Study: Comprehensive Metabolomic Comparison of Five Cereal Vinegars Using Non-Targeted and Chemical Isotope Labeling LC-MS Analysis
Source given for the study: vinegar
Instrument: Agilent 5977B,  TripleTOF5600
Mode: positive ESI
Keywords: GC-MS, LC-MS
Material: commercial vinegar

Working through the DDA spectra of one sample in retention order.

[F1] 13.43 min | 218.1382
55.0573; 59
55.9343; 4
57.0644; 6
72.0820; 100 (C4H10N+)
79.0545; 26 (C6H7+)
84.0801; 53 (C5H10N+)
131.0034; 4
144.0955; 9
144.1013; 30 (C7H14NO2+ (loss of C3H6O2))
156.1006; 5
172.0711; 5
200.1227; 22
200.1331; 8
Result: Ion formula C10H20NO4+; adduct and structure open. Class: Carboxylic acids and derivatives.

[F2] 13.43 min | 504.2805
120.0816; 52 (C8H10N+)
165.1026; 26 (C9H13N2O+)
186.0920; 10 (C12H12NO+)
214.0884; 11
229.1540; 21
242.0795; 17
242.1528; 9
259.1076; 20 (C14H15N2O3+)
264.1455; 9
276.1349; 100 (C14H18N3O3+)
389.2138; 37
389.2322; 12
414.1727; 9
504.2758; 48
Result: Likely formula C25H37N5O6 ([M+H]+, ion C25H38N5O6+). Class: Carboxylic acids and derivatives.

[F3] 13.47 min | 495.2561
138.0514; 2
174.1107; 3
212.1035; 2 (C9H14N3O3+)
219.1053; 2
233.1245; 2 (C8H17N4O4+)
247.1078; 2 (C13H15N2O3+)
251.1301; 11
280.0942; 3
348.1919; 22
424.2526; 5
449.2141; 6 (C23H30N4NaO4+ (loss of C2H6O))
451.2662; 3 (C24H36N4NaO3+ (loss of CO2))
477.2421; 4
495.2605; 100 (C25H36N4NaO5+ (precursor))
Result: Likely formula C25H36N4O5 ([M+Na]+, ion C25H36N4NaO5+). Class: Polypeptides. This ion alone may not settle the call.

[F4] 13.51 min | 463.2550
70.0678; 23
86.0984; 4
105.0689; 2
120.0843; 7
144.0789; 3
162.0872; 4 (C5H12N3O3+)
162.0965; 3
207.1146; 19 (C11H15N2O2+)
229.1545; 100 (C11H21N2O3+)
253.1497; 4 (C8H21N4O5+)
366.2203; 2
366.2397; 5 (C19H32N3O4+ (loss of C4H3NO2))
445.1854; 3
463.2512; 11 (C23H35N4O6+ (precursor))
Result: Likely formula C23H34N4O6 ([M+H]+, ion C23H35N4O6+).
Ranked candidates for C23H34N4O6 [M+H]+: 6% CC(C)CC(NC(=O)C1CCCN1C(=O)C(Cc1ccccc1)NC(=O)C(N)CO)C(=O)O (in silico); 5% CCC(C)C(NC(=O)C1CCCN1C(=O)C(Cc1ccccc1)NC(=O)C(N)CO)C(=O)O (in silico); 89% not listed

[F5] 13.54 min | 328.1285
84.0476; 19
127.0532; 17
130.0628; 28
143.0734; 26 (C10H9N+•)
144.0802; 57 (C10H10N+)
154.0652; 89 (C11H8N+)
167.0578; 15 (C8H9NO3+•)
169.0778; 14
171.0901; 100
182.0617; 60 (C12H8NO+)
199.0889; 15
282.1252; 29 (C16H16N3O2+ (loss of CH2O2))
310.1211; 34 (C17H16N3O3+ (loss of H2O))
328.1273; 11 (C17H18N3O4+ (precursor))
Result: Likely formula C17H17N3O4 ([M+H]+, ion C17H18N3O4+).

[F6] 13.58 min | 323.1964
86.0986; 35
91.0551; 46 (C7H7+)
119.0449; 22 (C3H7N2O3+)
135.1106; 6
136.0771; 100 (C8H10NO+)
144.0818; 10 (C10H10N+)
147.0418; 16
158.1168; 6
160.1336; 28 (C8H18NO2+)
168.0848; 6
184.0493; 9
249.1554; 18
277.1521; 14
323.1954; 9 (C17H27N2O4+ (precursor))
Result: Likely formula C17H26N2O4 ([M+H]+, ion C17H27N2O4+). Class: Carboxylic acids and derivatives.
Ranked candidates for C17H26N2O4 [M+H]+: 16% CCOC(=O)C(CC(C)C)NC(=O)C(N)Cc1ccc(O)cc1; 84% not listed

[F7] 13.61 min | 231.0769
77.0427; 12
117.9389; 6
129.0699; 10 (C10H9+)
130.0654; 23 (C9H8N+)
132.0880; 5
140.0482; 64 (C7H8O3+•)
142.0721; 6
143.9488; 16
145.0770; 6 (C9H9N2+ (loss of C3H2O3))
157.0744; 11
166.0691; 5
167.0603; 77 (C11H7N2+ (loss of CH2O2 + H2O))
185.0716; 100 (C11H9N2O+ (loss of CH2O2))
195.0715; 9
Result: Likely formula C12H10N2O3 ([M+H]+, ion C12H11N2O3+).
Ranked candidates for C12H10N2O3 [M+H]+: 21% O=C1NC(C(=O)O)Cc2c1[nH]c1ccccc21; 17% O=C1NC(C(=O)O)Cc2c[nH]c3cccc1c23; 62% not listed

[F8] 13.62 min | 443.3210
55.0560; 8
72.0825; 55
86.0977; 30 (C5H12N+)
136.0743; 9
179.0786; 7 (C4H11N4O4+)
185.1660; 100 (C10H21N2O+)
213.1602; 63 (C11H21N2O2+)
230.1573; 8
231.1691; 80
238.1080; 10 (C12H16NO4+)
257.1885; 7 (C13H25N2O3+)
281.1654; 7
282.1768; 7
312.2299; 34 (C16H30N3O3+)
Result: Likely formula C22H42N4O5 ([M+H]+, ion C22H43N4O5+). Class: Polypeptides.
Ranked candidates for C22H42N4O5 [M+H]+: 11% CC(C)CC(NC(=O)C(NC(=O)C(CC(C)C)NC(=O)C(N)C(C)C)C(C)C)C(=O)O; 89% not listed

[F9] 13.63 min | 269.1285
154.0648; 16 (C11H8N+)
166.0637; 19
167.0724; 69 (C12H9N+•)
168.0746; 15
180.0801; 41 (C13H10N+ (loss of C3H7NO2))
181.0856; 57
182.0853; 28 (C12H10N2+•)
183.0907; 17
196.1126; 39 (C14H14N+ (loss of C2H3NO2))
206.0943; 18
207.0917; 15 (C14H11N2+ (loss of C2H6O2))
208.0984; 16
223.1233; 100 (C15H15N2+ (loss of CH2O2))
251.1201; 30 (C16H15N2O+ (loss of H2O))
Result: Likely formula C16H16N2O2 ([M+H]+, ion C16H17N2O2+).

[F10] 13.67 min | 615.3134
70.0670; 7
120.0804; 10 (C8H10N+)
130.0506; 5 (C5H8NO3+)
147.0759; 16
226.1190; 3
227.1032; 9
244.1296; 100 (C10H18N3O4+)
391.1984; 17 (C19H27N4O5+)
615.3063; 23
Result: Likely formula C30H42N6O8 ([M+H]+, ion C30H43N6O8+). Class: Polypeptides.
Ranked candidates for C30H42N6O8 [M+H]+: 14% CCC(C)C(NC(=O)C1CCC(=O)N1)C(=O)NC(Cc1ccccc1)C(=O)N1CCCC1C(=O)NC(CCC(N)=O)C(=O)O (in silico); 86% not listed

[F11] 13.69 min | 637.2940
219.1052; 1
229.1532; 1 (C9H22N2NaO3+)
246.1246; 2
394.1793; 2
412.1896; 4
463.2405; 1 (C22H36N2NaO7+)
491.2326; 1 (C27H31N4O5+)
509.2384; 12
547.2586; 1 (C30H35N4O6+ (loss of H7N2NaO2))
592.2760; 14 (C29H39N5NaO7+ (loss of CH3NO))
592.3092; 2
601.3094; 3
620.2723; 8 (C30H39N5NaO8+ (loss of NH3))
637.3000; 100 (C30H42N6NaO8+ (precursor))
Result: Likely formula C30H42N6O8 ([M+Na]+, ion C30H42N6NaO8+). Class: Polypeptides. This ion alone may not settle the call.

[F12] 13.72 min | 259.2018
55.0566; 26
72.0816; 100 (C4H10N+)
77.0374; 4
84.9573; 3
130.0642; 5
155.1034; 3
160.1334; 32 (C8H18NO2+ (loss of C5H9NO))
191.0687; 3
241.0470; 5
Result: Likely formula C13H26N2O3 ([M+H]+, ion C13H27N2O3+). Class: Carboxylic acids and derivatives.

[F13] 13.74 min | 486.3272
86.0971; 48 (C5H12N+)
129.0670; 12 (C5H9N2O2+)
131.1227; 10
166.0887; 12
197.1295; 7 (C10H17N2O2+)
208.1006; 15 (C14H12N2+•)
214.1545; 19 (C10H20N3O2+)
217.0765; 14 (C15H9N2+)
225.1329; 8 (C9H21O6+)
242.1478; 100 (C6H20N5O5+)
245.1856; 13 (C12H25N2O3+)
355.2359; 36 (C17H31N4O4+)
442.2066; 8
486.3218; 15
Result: Likely formula C23H43N5O6 ([M+H]+, ion C23H44N5O6+).

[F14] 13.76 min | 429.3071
69.0720; 6
86.0972; 100 (C5H12N+)
132.1009; 3
157.1333; 64 (C8H17N2O+)
185.1279; 39 (C9H17N2O2+)
199.1795; 6
227.1734; 3
245.1853; 44 (C12H25N2O3+)
253.1898; 6
298.2128; 18 (C15H28N3O3+)
429.3095; 5 (C21H41N4O5+ (precursor))
Result: Likely formula C21H40N4O5 ([M+H]+, ion C21H41N4O5+). Class: Polypeptides.

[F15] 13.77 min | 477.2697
70.0670; 21
84.0476; 3
101.0697; 4
120.0804; 8 (C8H10N+)
158.0936; 4
160.0780; 2
176.1090; 5
177.1030; 4 (C10H13N2O+)
221.1292; 27 (C12H17N2O2+)
229.1566; 100 (C11H21N2O3+)
249.1220; 5
263.1398; 36 (C14H19N2O3+)
364.2179; 3
477.2681; 3 (C24H37N4O6+ (precursor))
Result: Likely formula C24H36N4O6 ([M+H]+, ion C24H37N4O6+).

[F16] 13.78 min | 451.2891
154.0878; 2
225.1207; 19
277.1581; 1
292.1986; 9 (C14H27N3NaO2+)
320.1927; 2
337.2268; 2
338.2052; 56 (C15H29N3NaO4+)
451.2915; 100 (C21H40N4NaO5+ (precursor))
Result: Likely formula C21H40N4O5 ([M+Na]+, ion C21H40N4NaO5+). Class: Polypeptides.

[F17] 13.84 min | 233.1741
55.0561; 40
67.0552; 40 (C5H7+)
69.0699; 29 (C5H9+)
79.0555; 52 (C6H7+)
81.0709; 82 (C6H9+)
91.0520; 33
93.0698; 49 (C7H9+)
95.0856; 75 (C7H11+)
97.0644; 56 (C6H9O+)
105.0702; 51 (C8H9+)
119.0830; 43
133.0971; 33
135.1187; 34
161.1324; 100 (C12H17+ (loss of H8O4))
Result: Likely formula C12H24O4 ([M+H]+, ion C12H25O4+).
Ranked candidates for C12H24O4 [M+H]+: 4% 11,12-dihydroxydodecanoic acid, O=C(O)CCCCCCCCCC(O)CO; 3% O=C(O)CCCCC(O)CCCCCCO (in silico); 3% O=C(O)CCCCCC(O)CCCCCO (in silico); 90% not listed

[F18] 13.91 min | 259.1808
72.0817; 15 (C4H10N+)
127.0539; 8 (C10H7+)
128.0618; 30 (C10H8+•)
143.0854; 35 (C11H11+)
145.0961; 6
157.0871; 8
171.0789; 11
172.0872; 10
172.1131; 21 (C12H14N+ (loss of C4H9NO))
188.1068; 20 (C12H14NO+ (loss of C4H9N))
200.1079; 95 (C13H14NO+ (loss of C3H9N))
224.1410; 14
242.1534; 100 (C16H20NO+ (loss of NH3))
259.1794; 19 (C16H23N2O+ (precursor))
Result: Ion formula C16H23N2O+; adduct and structure open.

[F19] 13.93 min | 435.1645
107.0501; 14 (C7H7O+)
153.0553; 14 (C8H9O3+)
167.0697; 92 (C9H11O3+)
173.0590; 14 (C11H9O2+)
181.0491; 100 (C9H9O4+)
201.0557; 16 (C12H9O3+)
221.0853; 21
233.0807; 66 (C13H13O4+)
235.0923; 18
263.0903; 15 (C14H15O5+)
371.1530; 15
387.1600; 15
399.1463; 18 (C22H23O7+ (loss of 2 H2O))
417.1576; 92 (C22H25O8+ (loss of H2O))
Result: Likely formula C22H26O9 ([M+H]+, ion C22H27O9+). Class: Furanoid lignans.
Ranked candidates for C22H26O9 [M+H]+: 45% Ciwujiatone, COc1cc(C(=O)C2COC(c3cc(OC)c(O)c(OC)c3)C2CO)cc(OC)c1O; 3% COc1cc(C2OCC3C2COC3(O)c2cc(OC)c(O)c(OC)c2)cc(OC)c1O (in silico); 52% not listed

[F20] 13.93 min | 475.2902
70.0662; 19 (C4H8N+)
72.0819; 3
86.0984; 8
185.1669; 9
213.1552; 3
215.1429; 3
233.1623; 5 (C9H21N4O3+)
261.1595; 4 (C15H21N2O2+)
263.1387; 100 (C14H19N2O3+)
362.1730; 6 (C18H24N3O5+)
431.1654; 3
457.2187; 3
457.2601; 3
475.2837; 3
Result: Likely formula C25H38N4O5 ([M+H]+, ion C25H39N4O5+). Class: Polypeptides.

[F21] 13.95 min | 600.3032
70.0670; 28
116.0713; 9 (C5H10NO2+)
136.0753; 9 (C8H10NO+)
197.1265; 7
229.1549; 5 (C11H21N2O3+)
233.1285; 100 (C13H17N2O2+)
239.1385; 14
261.1210; 57 (C9H17N4O5+)
279.1354; 10 (C14H19N2O4+)
322.1757; 59 (C16H24N3O4+)
376.1854; 79
457.2420; 55 (C21H35N3O8+•)
485.2424; 45 (C25H33N4O6+)
600.3015; 44 (C30H42N5O8+ (precursor))
Result: Likely formula C30H41N5O8 ([M+H]+, ion C30H42N5O8+). Class: Polypeptides.

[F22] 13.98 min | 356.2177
73.0510; 5
84.0455; 19 (C4H6NO+)
86.0971; 100 (C5H12N+)
107.0486; 6 (C7H7O+)
116.0662; 5
129.0672; 11 (C5H9N2O2+)
132.1027; 48 (C6H14NO2+)
141.0713; 13 (C11H9+)
161.0938; 8
197.1311; 69
225.1261; 17 (C14H15N3+•)
250.9647; 9
251.1172; 7
294.1253; 23
Result: Ion formula C17H30N3O5+; adduct and structure open.

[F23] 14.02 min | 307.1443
166.0639; 6
167.0739; 8
202.0774; 9
217.0881; 12 (C16H11N+•)
218.0947; 11
219.1012; 8
230.0957; 37 (C17H12N+ (loss of C2H7NO2))
234.1301; 8 (C17H16N+ (loss of C2H3NO2))
242.0956; 9 (C18H12N+ (loss of CH7NO2))
243.1005; 13
244.1120; 100 (C18H14N+ (loss of CH5NO2))
254.0972; 6 (C19H12N+ (loss of 2 H2O + NH3))
272.1051; 6
290.1167; 24 (C19H16NO2+ (loss of NH3))
Result: Likely formula C19H18N2O2 ([M+H]+, ion C19H19N2O2+).
Ranked candidates for C19H18N2O2 [M+H]+: 21% O=C(O)C1Cc2c([nH]c3ccccc23)C(Cc2ccccc2)N1; 3% CC1(c2ccccc2)NC(C(=O)O)Cc2c1[nH]c1ccccc21; 76% not listed

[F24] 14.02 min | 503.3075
86.0973; 20 (C5H12N+)
118.0490; 13
145.0544; 7
231.1347; 100 (C10H19N2O4+)
235.1024; 4
238.2604; 5
245.1874; 34 (C12H25N2O3+)
249.0918; 6 (C17H13O2+)
254.0756; 4
259.1321; 48
310.0987; 5
372.2059; 30 (C21H28N2O4+•)
485.1590; 10
Result: Likely formula C23H42N4O8 ([M+H]+, ion C23H43N4O8+).

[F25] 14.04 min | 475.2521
70.0668; 1
138.0536; 3 (C5H9NNaO2+)
219.1099; 5
246.1216; 12 (C11H17N3NaO2+)
247.1018; 2 (C6H16N4NaO5+)
263.1423; 3
265.1151; 5
332.1956; 6
360.1917; 11
362.1993; 1 (C20H28NO5+)
376.2253; 1 (C20H30N3O4+ (loss of C2H6NNaO2))
378.2007; 23
473.7405; 1
475.2545; 100 (C22H36N4NaO6+ (precursor))
Result: Likely formula C22H36N4O6 ([M+Na]+, ion C22H36N4NaO6+). Class: Polypeptides.

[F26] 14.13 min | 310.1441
69.0727; 4
70.0661; 8 (C4H8N+)
120.0777; 4
151.0143; 4
167.0725; 36 (C12H9N+•)
168.0777; 11
196.0762; 100 (C13H10NO+)
225.0263; 4
238.0992; 4
250.0862; 4
264.1184; 4
264.1490; 5
278.0435; 5
310.1428; 87 (C19H20NO3+ (precursor))
Result: Ion formula C19H20NO3+; adduct and structure open.

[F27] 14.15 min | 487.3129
70.0651; 7 (C4H8N+)
86.0978; 42 (C5H12N+)
102.0555; 28 (C4H8NO2+)
170.0896; 11
212.1334; 10
215.1387; 100 (C10H19N2O3+)
229.1685; 8
240.0457; 7
243.1341; 84 (C11H19N2O4+)
245.1849; 52 (C12H25N2O3+)
265.1064; 8
356.2148; 73
423.1691; 7
469.1739; 8
Result: Likely formula C23H42N4O7 ([M+H]+, ion C23H43N4O7+).

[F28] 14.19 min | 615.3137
70.0681; 6
120.0806; 7 (C8H10N+)
130.0497; 4 (C5H8NO3+)
147.0776; 15 (C5H11N2O3+)
197.1263; 3
212.1411; 3
227.1031; 10
244.1296; 100 (C10H18N3O4+)
391.1956; 11 (C14H27N6O7+)
453.1470; 2
615.3118; 11 (C30H43N6O8+ (precursor))
Result: Likely formula C30H42N6O8 ([M+H]+, ion C30H43N6O8+). Class: Polypeptides.
Ranked candidates for C30H42N6O8 [M+H]+: 14% CCC(C)C(NC(=O)C1CCC(=O)N1)C(=O)NC(Cc1ccccc1)C(=O)N1CCCC1C(=O)NC(CCC(N)=O)C(=O)O (in silico); 86% not listed

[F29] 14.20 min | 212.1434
128.0617; 16 (C10H8+•)
129.0697; 10 (C10H9+ (loss of C5H9N))
130.0641; 8
143.0807; 6
154.0661; 21 (C11H8N+ (loss of C4H10))
155.0743; 6
156.0815; 13 (C11H10N+ (loss of C4H8))
166.0645; 12
167.0730; 69
168.0812; 100 (C12H10N+ (loss of C3H8))
169.0894; 28 (C12H11N+•)
170.0963; 15 (C12H12N+ (loss of C3H6))
182.0968; 19 (C13H12N+ (loss of C2H6))
212.1443; 10 (C15H18N+ (precursor))
Result: Ion formula C15H18N+; adduct and structure open.

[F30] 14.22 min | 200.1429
77.0412; 9
91.0550; 5 (C7H7+)
103.0533; 6
115.0558; 12
117.0587; 7
128.0513; 21
130.0647; 13 (C9H8N+ (loss of C5H10))
142.0616; 7
143.0712; 36
144.0811; 100 (C10H10N+ (loss of C4H8))
156.0803; 19 (C11H10N+ (loss of C3H8))
157.0875; 11
158.0959; 5 (C11H12N+ (loss of C3H6))
170.0993; 5
Result: Ion formula C14H18N+; adduct and structure open.
Ranked candidates for C14H18N [M]+: 10% 1-butyl-2-methylquinolin-1-ium, CCCC[n+]1c(C)ccc2ccccc21; 90% not listed
